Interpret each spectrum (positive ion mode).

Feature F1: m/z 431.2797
81.0705 [14] <C6H9+>
95.0860 [14] <C7H11+>
98.9846 [21]
107.0859 [18] <C8H11+>
109.1015 [24] <C8H13+>
119.0858 [13] <C9H11+>
121.1014 [21] <C9H13+>
123.1170 [12] <C9H15+>
124.0521 [20] <C7H8O2+•>
125.0599 [47] <C7H9O2+>
127.0391 [42] <C6H7O3+>
127.1119 [18] <C8H15O+>
135.1169 [35] <C10H15+>
139.0390 [100] <C7H7O3+>
140.0424 [11]
147.1168 [13] <C11H15+>
149.1324 [11] <C11H17+>
153.0547 [18] <C8H9O3+>
153.1274 [24] <C10H17O+>
175.1481 [14] <C13H19+>
179.0703 [19] <C10H11O3+>
181.0860 [16] <C10H13O3+>
193.0860 [28] <C11H13O3+>
201.1638 [15] <C15H21+>
205.0860 [43] <C12H13O3+>
217.0859 [29] <C13H13O3+>
219.1016 [39] <C13H15O3+>
245.1171 [21] <C15H17O3+ (loss of C11H22O2)>
247.1328 [15] <C15H19O3+ (loss of C11H20O2)>
259.1331 [15] <C16H19O3+ (loss of C10H20O2)>
271.1330 [17] <C17H19O3+ (loss of C9H20O2)>
273.1484 [36] <C17H21O3+ (loss of C9H18O2)>
327.1954 [11] <C21H27O3+ (loss of C5H12O2)>
343.2266 [13] <C22H31O3+ (loss of C4H8O2)>
395.2583 [15] <C26H35O3+ (loss of 2 H2O)>
413.2684 [56] <C26H37O4+ (loss of H2O)>
Result: Ion formula C26H39O5+; adduct and structure open. RT 2812 s.

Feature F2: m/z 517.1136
365.0657 [11] <C20H13O7+ (loss of C8H8O3)>
378.0732 [2]
379.0813 [6] <C21H15O7+ (loss of C7H6O3)>
393.0605 [100] <C21H13O8+ (loss of C7H8O2)>
394.0680 [43] <C21H14O8+•>
395.0726 [3]
517.1132 [61] <C28H21O10+ (precursor)>
Result: C28H21O10+; most likely C28H20O10 as [M+H]+. No structure assigned. RT 2812 s.

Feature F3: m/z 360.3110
60.0452 [34] <C2H6NO+>
81.0704 [2] <C6H9+>
83.0862 [2] <C6H11+>
95.0860 [3] <C7H11+>
102.0554 [18] <C4H8NO2+>
105.0339 [2]
107.0859 [2] <C8H11+>
109.1016 [3] <C8H13+>
121.1015 [4] <C9H13+>
135.1169 [4] <C10H15+>
163.0754 [20]
247.2421 [2] <C18H31+ (loss of C2H11NO4)>
252.2685 [4] <C17H34N+ (loss of C3H8O4)>
264.2686 [43] <C18H34N+ (loss of C2H8O4)>
265.2526 [25] <C18H33O+ (loss of C2H9NO3)>
282.2791 [80] <C18H36NO+ (loss of C2H6O3)>
283.2825 [5]
294.2792 [4] <C19H36NO+ (loss of CH6O3)>
297.2424 [9]
298.2454 [2]
300.2897 [17] <C18H38NO2+ (loss of C2H4O2)>
306.2791 [9] <C20H36NO+ (loss of 3 H2O)>
314.0481 [4]
324.2897 [29] <C20H38NO2+ (loss of 2 H2O)>
325.2927 [2]
342.3002 [100] <C20H40NO3+ (loss of H2O)>
343.3038 [7]
360.3105 [2] <C20H42NO4+ (precursor)>
Result: [M+H]+ of Cer 20:0;O3, C20H41NO4; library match, given at the level the spectrum supports. Class: ceramide. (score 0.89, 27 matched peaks). RT 2831 s.

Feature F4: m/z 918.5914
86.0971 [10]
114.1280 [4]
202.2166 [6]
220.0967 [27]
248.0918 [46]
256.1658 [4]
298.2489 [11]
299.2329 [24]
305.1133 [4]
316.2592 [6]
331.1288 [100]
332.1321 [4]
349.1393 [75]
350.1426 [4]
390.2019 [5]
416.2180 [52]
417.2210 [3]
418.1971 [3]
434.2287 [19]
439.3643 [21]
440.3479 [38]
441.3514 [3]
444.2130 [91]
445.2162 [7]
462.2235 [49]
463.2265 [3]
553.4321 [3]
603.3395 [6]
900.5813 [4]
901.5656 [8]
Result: No annotation. RT 2852 s.

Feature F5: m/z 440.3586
57.0707 [8] <C4H9+>
71.0863 [16] <C5H11+>
73.0656 [3]
83.0862 [3]
85.1018 [22] <C6H13+>
87.0447 [6] <C4H7O2+>
89.0603 [100] <C4H9O2+>
99.1173 [4]
107.0707 [3]
117.0914 [3]
133.0860 [80] <C6H13O3+>
141.1638 [5] <C10H21+>
151.0965 [2]
165.0547 [3]
177.1122 [26] <C8H17O4+>
185.1902 [4]
195.1229 [6] <C8H19O5+>
221.1385 [3]
227.1793 [2]
229.2164 [9] <C14H29O2+>
239.1490 [5] <C10H23O6+>
273.2424 [4]
283.1751 [30] <C12H27O7+ (loss of C10H23N)>
317.2116 [2]
379.3047 [2]
423.3316 [15] <C22H47O7+ (loss of NH3)>
Result: C22H50NO7+; most likely C22H46O7 as [M+NH4]+. No structure assigned. Likely class: Organooxygen compounds. RT 2854 s.
Chance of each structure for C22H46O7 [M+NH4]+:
  CCCCCCCCCCOCCOCCOCCOCCOCCOCCO, p=0.45
  CC(C)CCCCCCCOCCOCCOCCOCCOCCOCCO, p=0.06
  not listed, p=0.49

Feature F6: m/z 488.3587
57.0708 [16] <C4H9+>
59.0612 [8]
72.0815 [16]
74.0971 [10]
87.0447 [10] <C4H7O2+>
89.0603 [88]
114.1280 [15]
120.0811 [21]
121.0651 [27] <C8H9O+>
133.0860 [98]
147.0803 [6] <C10H11O+>
165.0911 [60] <C10H13O2+>
171.1491 [8]
177.1122 [38]
179.0703 [5] <C10H11O3+>
199.1442 [24]
209.1172 [26] <C12H17O3+>
213.1964 [10]
219.1492 [10]
233.1901 [20] <C16H25O+>
241.1910 [21]
247.1440 [21]
248.1482 [5]
253.1432 [4] <C14H21O4+>
259.2057 [6] <C18H27O+>
261.1963 [18]
262.2003 [5]
271.1542 [11] <C14H23O5+>
277.2162 [65]
289.1911 [31]
290.1947 [9]
303.2318 [5]
315.1804 [9] <C16H27O6+ (loss of C10H23NO)>
321.2424 [27]
359.2063 [100] <C18H31O7+ (loss of C8H19N)>
471.3318 [31] <C26H47O7+ (loss of NH3)>
Result: Ion formula C26H50NO7+; adduct and structure open. Likely class: Benzene and substituted derivatives. RT 2876 s.

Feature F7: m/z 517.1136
365.0657 [10] <C20H13O7+ (loss of C8H8O3)>
378.0734 [2]
379.0813 [6] <C21H15O7+ (loss of C7H6O3)>
393.0605 [100] <C21H13O8+ (loss of C7H8O2)>
394.0681 [44] <C21H14O8+•>
395.0741 [3]
517.1132 [66] <C28H21O10+ (precursor)>
Result: C28H21O10+; most likely C28H20O10 as [M+H]+. No structure assigned. RT 2828 s.

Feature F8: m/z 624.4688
81.0705 [4]
87.0447 [3]
89.0603 [14] <C4H9O2+>
95.0861 [6] <C7H11+>
109.1016 [6] <C8H13+>
123.1171 [4] <C9H15+>
133.0861 [14] <C6H13O3+>
137.1326 [2]
177.1124 [4] <C8H17O4+>
245.2266 [4] <C18H29+>
297.2425 [6] <C18H33O3+>
307.2632 [100] <C20H35O2+>
308.2665 [5]
323.2582 [2]
Result: C32H66NO10+; most likely C32H62O10 as [M+NH4]+. No structure assigned. Likely class: Fatty Acyls. RT 2876 s.

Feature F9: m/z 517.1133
365.0655 [10] <C20H13O7+ (loss of C8H8O3)>
378.0731 [2]
379.0810 [6] <C21H15O7+ (loss of C7H6O3)>
393.0603 [100] <C21H13O8+ (loss of C7H8O2)>
394.0678 [45] <C21H14O8+•>
395.0730 [3]
517.1126 [70] <C28H21O10+ (precursor)>
Result: C28H21O10+; most likely C28H20O10 as [M+H]+. No structure assigned. RT 2844 s.

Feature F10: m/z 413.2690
69.0707 [19] <C5H9+>
81.0705 [19] <C6H9+>
95.0861 [16] <C7H11+>
100.1126 [23]
107.0859 [17] <C8H11+>
109.1016 [23] <C8H13+>
115.0757 [100] <C6H11O2+>
119.0858 [15] <C9H11+>
121.1014 [22] <C9H13+>
123.1171 [14] <C9H15+>
127.0392 [39] <C6H7O3+>
135.1169 [38] <C10H15+>
139.0391 [77] <C7H7O3+>
147.1169 [15] <C11H15+>
153.0548 [17] <C8H9O3+>
153.1275 [23] <C10H17O+>
179.0704 [16] <C10H11O3+>
193.0861 [24] <C11H13O3+>
201.1641 [13] <C15H21+>
202.2166 [13]
205.0861 [42] <C12H13O3+>
217.0860 [25] <C13H13O3+ (loss of C13H24O)>
219.1018 [31] <C13H15O3+ (loss of C13H22O)>
245.1174 [19] <C15H17O3+ (loss of C11H20O)>
273.1486 [32] <C17H21O3+ (loss of C9H16O)>
281.1021 [63]
282.1058 [16]
293.0107 [16]
302.9949 [22]
307.2631 [16]
321.0056 [46]
349.0008 [22]
349.1649 [21]
377.0655 [33]
395.0764 [40]
413.2679 [53] <C26H37O4+ (precursor)>
Result: Ion formula C26H37O4+; adduct and structure open. RT 2825 s.

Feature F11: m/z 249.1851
118.0780 [17] <C9H10+•>
133.1013 [5] <C10H13+ (loss of C6H12O2)>
150.0677 [14] <C9H10O2+•>
160.1248 [11] <C12H16+•>
161.0962 [100] <C11H13O+ (loss of C5H12O)>
162.0995 [3]
176.1197 [20] <C12H16O+•>
189.1639 [10] <C14H21+ (loss of C2H4O2)>
193.1225 [7] <C12H17O2+ (loss of C4H8)>
249.1850 [37] <C16H25O2+ (precursor)>
Result: Ion formula probably C16H25O2+. RT 2861 s.

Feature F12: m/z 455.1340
151.0753 [100] <C9H11O2+>
152.0786 [3]
178.0624 [2]
179.0703 [62] <C10H11O3+>
180.0737 [2]
256.1094 [2]
259.0600 [2]
277.0706 [12] <C14H13O6+ (loss of C10H10O3)>
437.1231 [4] <C24H21O8+ (loss of H2O)>
Result: Ion formula C24H23O9+; adduct and structure open. RT 2843 s.

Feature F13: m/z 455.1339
123.0443 [2]
124.0521 [3]
125.0599 [3]
151.0754 [100] <C9H11O2+>
152.0788 [2]
178.0626 [7]
179.0704 [72] <C10H11O3+>
256.1094 [3]
259.0603 [6] <C14H11O5+ (loss of C10H12O4)>
277.0707 [31] <C14H13O6+ (loss of C10H10O3)>
284.1045 [2]
287.0915 [3]
315.0864 [5] <C17H15O6+ (loss of C7H8O3)>
316.0940 [4]
437.1231 [5] <C24H21O8+ (loss of H2O)>
Result: Ion formula C24H23O9+; adduct and structure open. RT 2859 s.

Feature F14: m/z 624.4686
81.0705 [5] <C6H9+>
87.0447 [2]
89.0603 [12] <C4H9O2+>
95.0861 [7] <C7H11+>
109.1016 [7] <C8H13+>
123.1171 [5] <C9H15+>
133.0861 [13] <C6H13O3+>
137.1326 [3]
177.1123 [4] <C8H17O4+>
245.2266 [3]
289.2528 [2]
297.2426 [8] <C18H33O3+>
307.2631 [100] <C20H35O2+>
308.2665 [5]
351.2894 [2]
Result: C32H66NO10+; most likely C32H62O10 as [M+NH4]+. No structure assigned. Likely class: Fatty Acyls. RT 2860 s.

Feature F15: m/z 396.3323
57.0708 [7] <C4H9+>
71.0863 [16] <C5H11+>
73.0655 [3]
83.0862 [3]
85.1018 [22] <C6H13+>
89.0603 [100] <C4H9O2+>
99.1172 [3]
100.1125 [11]
107.0707 [3]
117.0913 [3]
133.0860 [84] <C6H13O3+>
139.0390 [3]
141.1638 [5] <C10H21+>
151.0966 [8] <C6H15O4+>
177.1122 [19] <C8H17O4+>
185.1900 [4]
195.1228 [6] <C8H19O5+>
229.2163 [7]
239.1488 [54] <C10H23O6+ (loss of C10H23N)>
273.0395 [2]
273.2420 [3]
379.3053 [24] <C20H43O6+ (loss of NH3)>
Result: C20H46NO6+; most likely C20H42O6 as [M+NH4]+. No structure assigned. Likely class: Organooxygen compounds. RT 2855 s.
Chance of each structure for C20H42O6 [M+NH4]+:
  2-[2-[2-[2-(2-decoxyethoxy)ethoxy]ethoxy]ethoxy]ethanol, CCCCCCCCCCOCCOCCOCCOCCOCCO, p=0.52
  CCCCC(C)CCCCOCCOCCOCCOCCOCCO, p=0.06
  CCCCCCC(C)CCOCCOCCOCCOCCOCCO, p=0.05
  CC(C)CCCCCCCOCCOCCOCCOCCOCCO, p=0.04
  CCCCCC(C)CCCOCCOCCOCCOCCOCCO, p=0.04
  not listed, p=0.29

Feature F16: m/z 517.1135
89.0603 [3]
365.0657 [11] <C20H13O7+ (loss of C8H8O3)>
379.0812 [7] <C21H15O7+ (loss of C7H6O3)>
393.0604 [100] <C21H13O8+ (loss of C7H8O2)>
394.0680 [43] <C21H14O8+•>
395.0734 [4]
517.1129 [74] <C28H21O10+ (precursor)>
Result: C28H21O10+; most likely C28H20O10 as [M+H]+. No structure assigned. RT 2861 s.

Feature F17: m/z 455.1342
123.0443 [4]
124.0521 [5]
125.0599 [6] <C7H9O2+>
151.0754 [100] <C9H11O2+>
152.0787 [3]
178.0625 [14] <C10H10O3+•>
179.0703 [84] <C10H11O3+>
180.0736 [2]
256.1094 [3]
259.0602 [13] <C14H11O5+ (loss of C10H12O4)>
259.0966 [4]
271.0963 [3]
277.0706 [65] <C14H13O6+ (loss of C10H10O3)>
278.0739 [2]
287.0914 [6] <C16H15O5+ (loss of C8H8O4)>
300.0991 [3]
301.1071 [2]
315.0862 [10] <C17H15O6+ (loss of C7H8O3)>
316.0941 [8]
317.1018 [3]
437.1234 [5] <C24H21O8+ (loss of H2O)>
Result: Ion formula C24H23O9+; adduct and structure open. RT 2876 s.

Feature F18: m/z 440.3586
57.0707 [8] <C4H9+>
71.0862 [15] <C5H11+>
73.0655 [3]
83.0861 [4]
85.1018 [22] <C6H13+>
87.0447 [4] <C4H7O2+>
89.0602 [100] <C4H9O2+>
99.1173 [3]
107.0706 [4]
114.0916 [5]
117.0913 [4]
124.0521 [2]
133.0860 [78] <C6H13O3+>
141.1638 [5] <C10H21+>
151.0965 [2]
165.0547 [12]
177.1122 [27] <C8H17O4+>
185.1899 [4]
195.1228 [6] <C8H19O5+>
221.1385 [3]
229.2161 [8] <C14H29O2+>
239.1490 [5] <C10H23O6+>
259.0599 [5]
273.2424 [3]
277.0706 [11]
283.1750 [35] <C12H27O7+ (loss of C10H23N)>
297.2424 [2]
303.0861 [2]
317.2110 [6]
358.9846 [3]
394.0648 [2]
423.1075 [2]
423.3315 [14] <C22H47O7+ (loss of NH3)>
Result: C22H50NO7+; most likely C22H46O7 as [M+NH4]+. No structure assigned. Likely class: Organooxygen compounds. RT 2821 s.
Chance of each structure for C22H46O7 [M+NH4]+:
  CCCCCCCCCCOCCOCCOCCOCCOCCOCCO, p=0.53
  CC(C)CCCCCCCOCCOCCOCCOCCOCCOCCO, p=0.06
  not listed, p=0.41

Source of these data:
Species: Aspergillus nidulans
Instrument: Q Exactive
Preparation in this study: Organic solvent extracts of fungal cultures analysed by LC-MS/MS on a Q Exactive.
Extract: organic solvent extract
Strain: FGSC A4
Genotype: rpdA knockdown
Title: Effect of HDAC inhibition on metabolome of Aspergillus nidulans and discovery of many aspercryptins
